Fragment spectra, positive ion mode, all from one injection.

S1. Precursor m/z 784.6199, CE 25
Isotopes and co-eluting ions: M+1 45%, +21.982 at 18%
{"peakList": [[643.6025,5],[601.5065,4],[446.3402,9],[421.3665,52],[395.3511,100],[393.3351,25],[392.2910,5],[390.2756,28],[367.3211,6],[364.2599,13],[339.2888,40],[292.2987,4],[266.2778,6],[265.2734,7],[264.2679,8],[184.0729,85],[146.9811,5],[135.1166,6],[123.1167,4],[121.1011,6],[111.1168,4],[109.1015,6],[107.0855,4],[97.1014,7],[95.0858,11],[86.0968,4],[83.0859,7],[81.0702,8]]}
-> The ion is C45H87NO7P+. Estimated probability 1.00. It comes off at 820 s.
Fragment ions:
643.6025 C43H79O3+
446.3402 C24H49NO4P+
395.3511 C25H47O3+
390.2756 C24H38O4+•
367.3211 C23H43O3+
339.2888 C21H39O3+
264.2679 C18H34N+
184.0729 C5H15NO4P+
135.1166 C10H15+
123.1167 C9H15+
121.1011 C9H13+
111.1168 C8H15+
109.1015 C8H13+
97.1014 C7H13+
95.0858 C7H11+
86.0968 C5H12N+
83.0859 C6H11+
81.0702 C6H9+

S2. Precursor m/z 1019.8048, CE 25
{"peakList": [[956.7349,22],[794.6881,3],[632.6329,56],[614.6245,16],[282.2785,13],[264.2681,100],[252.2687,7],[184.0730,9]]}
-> Likely formula C56H107NO13 ([M+NH4]+, ion C56H111N2O13+). Estimated probability 0.99. It comes off at 829 s.
Structure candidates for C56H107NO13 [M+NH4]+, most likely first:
CCCCCCCCCCCCCC=CC(O)C(COC1OC(COC2OC(CO)C(O)C(O)C2O)C(O)C(O)C1O)NC(=O)CCCCCCCCCCCCCCCCCCCCCCCCC (0.13)
CCCCCCCCCCCCCC=CC(O)C(COC1OC(CO)C(O)C(OC2OC(CO)C(O)C(O)C2O)C1O)NC(=O)CCCCCCCCCCCCCCCCCCCCCCCCC (0.11)
CCCCCCCCCCCCCC=CC(O)C(COC1OC(CO)C(O)C(O)C1OC1OC(CO)C(O)C(O)C1O)NC(=O)CCCCCCCCCCCCCCCCCCCCCCCCC (0.08)
something else (0.68)
Fragment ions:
632.6329 C42H82NO2+
614.6245 C42H80NO+
282.2785 C18H36NO+
264.2681 C18H34N+
252.2687 C17H34N+

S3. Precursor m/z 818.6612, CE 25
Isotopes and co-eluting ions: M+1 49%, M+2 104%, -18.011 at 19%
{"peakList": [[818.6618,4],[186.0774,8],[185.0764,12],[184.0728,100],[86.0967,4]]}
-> [M+H]+ of PC 38:0, C46H92NO8P (rule-based lipid annotation). It comes off at 824 s.
Fragment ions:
818.6618 C46H93NO8P+ precursor
184.0728 C5H15NO4P+

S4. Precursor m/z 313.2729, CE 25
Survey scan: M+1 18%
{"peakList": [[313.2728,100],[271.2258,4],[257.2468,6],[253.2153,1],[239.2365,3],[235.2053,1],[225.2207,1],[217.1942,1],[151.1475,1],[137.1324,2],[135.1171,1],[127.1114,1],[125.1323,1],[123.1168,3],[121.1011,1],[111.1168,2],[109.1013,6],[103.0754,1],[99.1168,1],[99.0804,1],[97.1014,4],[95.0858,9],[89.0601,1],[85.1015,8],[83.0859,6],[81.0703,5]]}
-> The ion is C19H37O3+. Likely class: Glycerolipids. Possibly formed in the source. Estimated probability 1.00. It comes off at 822 s.
Fragment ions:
313.2728 C19H37O3+ precursor
257.2468 C16H33O2+ (loss of C3H4O)
239.2365 C16H31O+ (loss of C3H6O2)
235.2053 C16H27O+ (loss of C3H10O2)
225.2207 C15H29O+ (loss of C4H8O2)
151.1475 C11H19+
137.1324 C10H17+
135.1171 C10H15+
127.1114 C8H15O+
125.1323 C9H17+
123.1168 C9H15+
121.1011 C9H13+
111.1168 C8H15+
109.1013 C8H13+
103.0754 C5H11O2+
99.1168 C7H15+
99.0804 C6H11O+
97.1014 C7H13+
95.0858 C7H11+
85.1015 C6H13+
83.0859 C6H11+
81.0703 C6H9+

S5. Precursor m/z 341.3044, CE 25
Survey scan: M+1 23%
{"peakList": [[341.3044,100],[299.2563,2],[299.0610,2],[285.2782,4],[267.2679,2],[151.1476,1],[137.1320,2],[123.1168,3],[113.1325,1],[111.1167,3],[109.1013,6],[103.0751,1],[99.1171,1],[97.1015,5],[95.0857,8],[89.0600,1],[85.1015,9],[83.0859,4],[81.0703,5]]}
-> The ion is C21H41O3+. Estimated probability 1.00. It comes off at 824 s.
Fragment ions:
341.3044 C21H41O3+ precursor
285.2782 C18H37O2+ (loss of C3H4O)
267.2679 C18H35O+ (loss of C3H6O2)
151.1476 C11H19+
137.1320 C10H17+
123.1168 C9H15+
113.1325 C8H17+
111.1167 C8H15+
109.1013 C8H13+
103.0751 C5H11O2+
99.1171 C7H15+
97.1015 C7H13+
95.0857 C7H11+
85.1015 C6H13+
83.0859 C6H11+
81.0703 C6H9+

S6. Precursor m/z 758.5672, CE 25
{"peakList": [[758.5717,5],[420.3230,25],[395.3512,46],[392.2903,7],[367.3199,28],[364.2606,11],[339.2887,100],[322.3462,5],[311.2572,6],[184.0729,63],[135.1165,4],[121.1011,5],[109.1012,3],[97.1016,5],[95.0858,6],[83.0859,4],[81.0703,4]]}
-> Best ion formula, uncertain: C42H81NO8P+. It comes off at 823 s.
Fragment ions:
758.5717 C42H81NO8P+ precursor
420.3230 C22H47NO4P+
395.3512 C25H47O3+
367.3199 C23H43O3+
364.2606 C18H39NO4P+
339.2887 C21H39O3+
322.3462 C22H44N+
184.0729 C5H15NO4P+
121.1011 C9H13+
97.1016 C7H13+
95.0858 C7H11+
83.0859 C6H11+
81.0703 C6H9+

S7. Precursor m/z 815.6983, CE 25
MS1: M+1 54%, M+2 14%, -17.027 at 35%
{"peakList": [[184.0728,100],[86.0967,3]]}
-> [M+H]+ of SM 42:1;O2, C47H95N2O6P. Estimated probability 0.91. It comes off at 822 s.
Fragment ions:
184.0728 C5H15NO4P+

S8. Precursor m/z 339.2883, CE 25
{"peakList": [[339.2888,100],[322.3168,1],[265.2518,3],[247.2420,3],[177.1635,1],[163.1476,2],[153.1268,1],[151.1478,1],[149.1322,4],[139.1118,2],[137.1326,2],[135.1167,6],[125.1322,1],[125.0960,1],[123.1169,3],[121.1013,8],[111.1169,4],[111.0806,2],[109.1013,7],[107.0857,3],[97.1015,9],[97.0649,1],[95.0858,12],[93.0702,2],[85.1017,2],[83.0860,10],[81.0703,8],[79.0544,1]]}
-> The ion is C21H39O3+. Likely class: Glycerolipids. Possibly formed in the source. Estimated probability 1.00. It comes off at 829 s.
Fragment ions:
339.2888 C21H39O3+ precursor
247.2420 C18H31+ (loss of C3H8O3)
177.1635 C13H21+
163.1476 C12H19+
153.1268 C10H17O+
151.1478 C11H19+
149.1322 C11H17+
139.1118 C9H15O+
137.1326 C10H17+
135.1167 C10H15+
125.1322 C9H17+
125.0960 C8H13O+
123.1169 C9H15+
121.1013 C9H13+
111.1169 C8H15+
111.0806 C7H11O+
109.1013 C8H13+
107.0857 C8H11+
97.1015 C7H13+
97.0649 C6H9O+
95.0858 C7H11+
93.0702 C7H9+
85.1017 C6H13+
83.0860 C6H11+
81.0703 C6H9+
79.0544 C6H7+

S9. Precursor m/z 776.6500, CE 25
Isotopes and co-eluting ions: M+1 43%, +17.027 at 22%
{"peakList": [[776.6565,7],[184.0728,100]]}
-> ether phosphatidylcholine; PC O-36:0; C44H90NO7P; [M+H]+. It comes off at 824 s.
Fragment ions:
776.6565 C44H91NO7P+ precursor
184.0728 C5H15NO4P+

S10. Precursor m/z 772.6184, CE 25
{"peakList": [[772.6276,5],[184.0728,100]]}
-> [M+H]+ of PC O-36:2, C44H86NO7P. Estimated probability 0.96. It comes off at 825 s.
Fragment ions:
772.6276 C44H87NO7P+ precursor
184.0728 C5H15NO4P+

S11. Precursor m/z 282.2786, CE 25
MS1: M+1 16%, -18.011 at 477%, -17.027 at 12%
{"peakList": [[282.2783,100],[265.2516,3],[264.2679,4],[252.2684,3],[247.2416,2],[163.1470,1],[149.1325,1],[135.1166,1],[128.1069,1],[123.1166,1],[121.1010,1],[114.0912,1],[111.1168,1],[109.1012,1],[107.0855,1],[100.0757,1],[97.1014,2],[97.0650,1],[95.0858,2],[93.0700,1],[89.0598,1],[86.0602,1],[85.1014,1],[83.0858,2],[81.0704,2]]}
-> The ion is C18H36NO+. Possibly formed in the source. Estimated probability 1.00. It comes off at 822 s.
Fragment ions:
282.2783 C18H36NO+ precursor
264.2679 C18H34N+ (loss of H2O)
252.2684 C17H34N+ (loss of CH2O)
247.2416 C18H31+ (loss of H2O + NH3)
149.1325 C11H17+
135.1166 C10H15+
128.1069 C7H14NO+
123.1166 C9H15+
121.1010 C9H13+
114.0912 C6H12NO+
111.1168 C8H15+
109.1012 C8H13+
107.0855 C8H11+
100.0757 C5H10NO+
97.1014 C7H13+
97.0650 C6H9O+
95.0858 C7H11+
93.0700 C7H9+
86.0602 C4H8NO+
85.1014 C6H13+
83.0858 C6H11+
81.0704 C6H9+

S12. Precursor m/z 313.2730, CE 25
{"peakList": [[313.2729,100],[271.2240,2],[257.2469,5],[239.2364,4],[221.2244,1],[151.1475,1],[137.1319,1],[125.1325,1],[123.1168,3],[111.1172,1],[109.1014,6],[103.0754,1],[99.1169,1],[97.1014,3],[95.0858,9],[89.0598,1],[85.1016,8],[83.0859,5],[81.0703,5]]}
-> The ion is C19H37O3+. Estimated probability 1.00. It comes off at 828 s.
Fragment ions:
313.2729 C19H37O3+ precursor
257.2469 C16H33O2+ (loss of C3H4O)
239.2364 C16H31O+ (loss of C3H6O2)
151.1475 C11H19+
137.1319 C10H17+
125.1325 C9H17+
123.1168 C9H15+
111.1172 C8H15+
109.1014 C8H13+
103.0754 C5H11O2+
99.1169 C7H15+
97.1014 C7H13+
95.0858 C7H11+
85.1016 C6H13+
83.0859 C6H11+
81.0703 C6H9+

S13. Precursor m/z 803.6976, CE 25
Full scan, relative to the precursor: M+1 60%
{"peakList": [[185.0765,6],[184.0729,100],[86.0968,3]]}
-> Likely formula C46H95N2O6P ([M+H]+, ion C46H96N2O6P+). Estimated probability 0.98. It comes off at 828 s.
Fragment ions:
184.0729 C5H15NO4P+

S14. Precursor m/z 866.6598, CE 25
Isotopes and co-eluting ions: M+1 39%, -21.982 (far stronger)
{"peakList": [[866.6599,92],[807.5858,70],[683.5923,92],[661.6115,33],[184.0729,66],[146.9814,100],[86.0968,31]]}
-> [M+Na]+ of PC 40:1, C48H94NO8P. Another ion of the same compound would help confirm this. Estimated probability 0.93. It comes off at 828 s.
Fragment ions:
866.6599 C48H94NNaO8P+ precursor
807.5858 C45H85NaO8P+ (loss of C3H9N)
146.9814 C2H5NaO4P+
86.0968 C5H12N+

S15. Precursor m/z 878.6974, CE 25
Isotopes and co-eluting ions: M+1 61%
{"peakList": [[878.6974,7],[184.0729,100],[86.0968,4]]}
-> Level 3: PC O-44:5 | C52H96NO7P | [M+H]+. It comes off at 826 s.
Fragment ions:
878.6974 C52H97NO7P+ precursor
184.0729 C5H15NO4P+

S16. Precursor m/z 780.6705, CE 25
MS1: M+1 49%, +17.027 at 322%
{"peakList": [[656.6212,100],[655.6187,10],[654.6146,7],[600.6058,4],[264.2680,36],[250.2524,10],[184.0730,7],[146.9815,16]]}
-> Likely formula C47H91NO8 ([M+H-H2O]+, ion C47H90NO7+). Estimated probability 0.92. It comes off at 828 s.
Fragment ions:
656.6212 C40H82NO5+
264.2680 C18H34N+
250.2524 C17H32N+

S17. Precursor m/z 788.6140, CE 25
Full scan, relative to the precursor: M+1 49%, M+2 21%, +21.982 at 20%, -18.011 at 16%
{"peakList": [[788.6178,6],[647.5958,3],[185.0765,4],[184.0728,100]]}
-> [M+H]+ of PC 36:1, C44H86NO8P (rule-based lipid annotation). It comes off at 822 s.
Fragment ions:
788.6178 C44H87NO8P+ precursor
184.0728 C5H15NO4P+

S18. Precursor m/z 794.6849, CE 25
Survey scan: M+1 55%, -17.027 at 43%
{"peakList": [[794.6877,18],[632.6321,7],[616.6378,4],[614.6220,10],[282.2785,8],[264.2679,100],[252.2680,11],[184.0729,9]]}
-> Likely formula C48H93NO8 ([M+H-H2O]+, ion C48H92NO7+). Estimated probability 0.97. It comes off at 822 s.
Fragment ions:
794.6877 C48H92NO7+ precursor
614.6220 C42H80NO+
282.2785 C18H36NO+
264.2679 C18H34N+
252.2680 C17H34N+

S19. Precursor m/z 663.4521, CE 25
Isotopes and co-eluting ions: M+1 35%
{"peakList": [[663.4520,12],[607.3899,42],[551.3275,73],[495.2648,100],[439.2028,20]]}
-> Level 2: Tris(2,4-di-tert-butylphenyl)phosphate | C42H63O4P | [M+H]+ | c1c(C(C)(C)C)ccc(OP(=O)(Oc2ccc(C(C)(C)C)cc2C(C)(C)C)Oc2ccc(C(C)(C)C)cc2C(C)(C)C)c1C(C)(C)C. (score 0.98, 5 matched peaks). It comes off at 827 s.
Fragment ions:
663.4520 C42H64O4P+ precursor
607.3899 C38H56O4P+ (loss of C4H8)
551.3275 C34H48O4P+
495.2648 C30H40O4P+
439.2028 C26H32O4P+

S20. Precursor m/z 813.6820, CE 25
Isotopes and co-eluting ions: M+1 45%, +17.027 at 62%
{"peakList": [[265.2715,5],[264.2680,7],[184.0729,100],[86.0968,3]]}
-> SM 42:2;O2, C47H93N2O6P, [M+H]+; sphingomyelin by its class-specific fragments. Sum composition; the individual chains are not resolved. It comes off at 823 s.
Fragment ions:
264.2680 C18H34N+
184.0729 C5H15NO4P+

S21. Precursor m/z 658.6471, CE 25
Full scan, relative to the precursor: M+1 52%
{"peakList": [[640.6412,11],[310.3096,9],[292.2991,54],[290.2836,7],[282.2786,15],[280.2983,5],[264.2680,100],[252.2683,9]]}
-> The ion is C44H84NO2+. Estimated probability 1.00. It comes off at 825 s.
Fragment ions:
640.6412 C44H82NO+ (loss of H2O)
290.2836 C20H36N+
282.2786 C18H36NO+
264.2680 C18H34N+
252.2683 C17H34N+

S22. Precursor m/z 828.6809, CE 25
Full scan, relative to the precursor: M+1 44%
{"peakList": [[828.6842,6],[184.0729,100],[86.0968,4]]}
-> [M+H]+ of PC O-40:2, C48H94NO7P (rule-based lipid annotation). It comes off at 828 s.
Fragment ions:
828.6842 C48H95NO7P+ precursor
184.0729 C5H15NO4P+

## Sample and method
Source: Homo sapiens
Instrument: ABI Sciex 6600 TripleTOF
Study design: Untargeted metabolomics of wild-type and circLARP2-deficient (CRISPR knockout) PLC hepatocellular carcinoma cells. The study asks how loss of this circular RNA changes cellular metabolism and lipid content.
Genotype: wild type
Material: Cultured cells
Strain: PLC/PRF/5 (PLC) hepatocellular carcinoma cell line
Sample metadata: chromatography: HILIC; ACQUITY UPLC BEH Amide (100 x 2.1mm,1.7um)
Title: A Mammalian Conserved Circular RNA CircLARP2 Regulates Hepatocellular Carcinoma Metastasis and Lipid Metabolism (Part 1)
